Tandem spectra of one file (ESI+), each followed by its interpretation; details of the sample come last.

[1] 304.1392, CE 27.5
57.034 ... 4.4% = C3H5O+ / 60.045 ... 9.8% = C2H6NO+ / 61.029 ... 3.4%
69.034 ... 14.4% = C4H5O+ / 69.071 ... 47.8% = C5H9+ / 71.086 ... 17.6% = C5H11+
81.034 ... 10.5% = C5H5O+ / 84.045 ... 3.5% / 85.029 ... 75.3% = C4H5O2+
86.025 ... 10.2% = C3H4NO2+ / 96.081 ... 3.3% / 97.029 ... 51.1% = C5H5O2+
97.065 ... 6.8% = C6H9O+ / 99.045 ... 3.7% / 103.040 ... 5.4% = C4H7O3+
107.050 ... 2.4% / 109.029 ... 13.7% = C6H5O2+ / 114.092 ... 21.6% = C6H12NO+
127.039 ... 16.5% = C6H7O3+ / 138.091 ... 3.3% / 142.086 ... 100.0% = C7H12NO2+
145.050 ... 7.3% = C6H9O4+ / 156.102 ... 4.2% = C8H14NO2+ / 184.097 ... 82.6% = C9H14NO3+
208.097 ... 21.0% = C11H14NO3+ (loss of C2H8O4) / 220.097 ... 3.4% / 223.076 ... 4.6%
250.106 ... 9.7%
The ion is C13H22NO7+.

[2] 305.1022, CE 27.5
67.056 ... 2.9% / 69.072 ... 3.7% / 81.072 ... 8.1%
91.056 ... 2.8% / 93.072 ... 4.7% / 95.087 ... 5.2%
105.070 ... 3.1% / 107.086 ... 4.7% = C8H11+ / 109.102 ... 3.7%
119.086 ... 2.9% / 121.102 ... 4.9% = C9H13+ / 123.117 ... 4.3%
135.117 ... 2.8% / 161.060 ... 4.8% = C10H9O2+ / 175.075 ... 3.8%
188.083 ... 3.2% / 189.091 ... 3.8% / 198.068 ... 2.9%
202.062 ... 7.6% / 203.070 ... 2.7% / 203.107 ... 4.7% = C13H15O2+
213.091 ... 10.4% = C14H13O2+ (loss of C2H4O4) / 217.086 ... 6.7% = C13H13O3+ (loss of C3H4O3) / 230.057 ... 4.4%
241.086 ... 3.4% / 243.102 ... 6.5% = C15H15O3+ (loss of CH2O3) / 245.081 ... 100.0% = C14H13O4+ (loss of C2H4O2)
305.101 ... 10.3% = C16H17O6+ (precursor)
C16H17O6+; most likely C16H16O6 as [M+H]+. No structure assigned.

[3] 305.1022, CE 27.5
67.056 ... 2.9% / 69.072 ... 3.7% / 81.072 ... 8.1%
91.056 ... 2.8% / 93.072 ... 4.7% / 95.087 ... 5.2%
105.070 ... 3.1% / 107.086 ... 4.7% = C8H11+ / 109.102 ... 3.7%
119.086 ... 2.9% / 121.102 ... 4.9% = C9H13+ / 123.117 ... 4.3%
135.117 ... 2.8% / 161.060 ... 4.8% = C10H9O2+ / 175.075 ... 3.8%
188.083 ... 3.2% / 189.091 ... 3.8% / 198.068 ... 2.9%
202.062 ... 7.6% / 203.070 ... 2.7% / 203.107 ... 4.7% = C13H15O2+
213.091 ... 10.4% = C14H13O2+ (loss of C2H4O4) / 217.086 ... 6.7% = C13H13O3+ (loss of C3H4O3) / 230.057 ... 4.4%
241.086 ... 3.4% / 243.102 ... 6.5% = C15H15O3+ (loss of CH2O3) / 245.081 ... 100.0% = C14H13O4+ (loss of C2H4O2)
305.101 ... 10.3% = C16H17O6+ (precursor)
C16H17O6+; most likely C16H16O6 as [M+H]+. No structure assigned.

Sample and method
Study organism: Bletilla striata
Mass spectrometer: Q Exactive
Data set: Reference metabolome of Bletilla striata, several tissues, redundant spectra removed
